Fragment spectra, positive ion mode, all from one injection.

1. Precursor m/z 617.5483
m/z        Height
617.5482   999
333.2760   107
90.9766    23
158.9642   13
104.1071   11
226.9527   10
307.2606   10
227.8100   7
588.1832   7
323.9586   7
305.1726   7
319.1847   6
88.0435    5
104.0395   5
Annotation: Ion C38H74NaO4+, likely [M+Na]+ of C38H74O4; structure open. This ion alone may not settle the call. It comes off at 7.7 min.
Peaks: 307.2606 = C18H36NaO2+ | 333.2760 = C20H38NaO2+ | 617.5482 = precursor

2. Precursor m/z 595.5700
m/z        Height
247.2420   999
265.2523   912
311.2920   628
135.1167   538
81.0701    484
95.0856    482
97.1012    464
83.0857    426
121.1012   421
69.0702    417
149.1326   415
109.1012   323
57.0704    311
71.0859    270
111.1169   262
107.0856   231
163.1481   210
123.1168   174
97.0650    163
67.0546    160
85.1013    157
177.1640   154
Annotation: Ion formula C38H75O4+; adduct and structure open. Likely class: Fatty Acyls. It comes off at 7.6 min.
Peaks: 57.0704 = C4H9+ | 67.0546 = C5H7+ | 69.0702 = C5H9+ | 71.0859 = C5H11+ | 81.0701 = C6H9+ | 83.0857 = C6H11+ | 85.1013 = C6H13+ | 95.0856 = C7H11+ | 97.0650 = C6H9O+ | 97.1012 = C7H13+ | 107.0856 = C8H11+ | 109.1012 = C8H13+ | 111.1169 = C8H15+ | 123.1168 = C9H15+ | 135.1167 = C10H15+ | 149.1326 = C11H17+ | 163.1481 = C12H19+ | 177.1640 = C13H21+ | 247.2420 = C18H31+ | 265.2523 = C18H33O+

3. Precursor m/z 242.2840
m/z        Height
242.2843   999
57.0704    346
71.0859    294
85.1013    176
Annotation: Ion formula C16H36N+; adduct and structure open. Likely class: Organonitrogen compounds. It comes off at 7.7 min.
Peaks: 57.0704 = C4H9+ | 71.0859 = C5H11+ | 85.1013 = C6H13+ | 242.2843 = precursor

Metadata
Species: Homo sapiens
Instrument: Q Exactive
Clinical group: healthy
Extract: ethanol-water (9:1)
Method: C18 positive ESI, Q Exactive
Material: anal region
Project: Amerindians UrbanizationGradient
Repository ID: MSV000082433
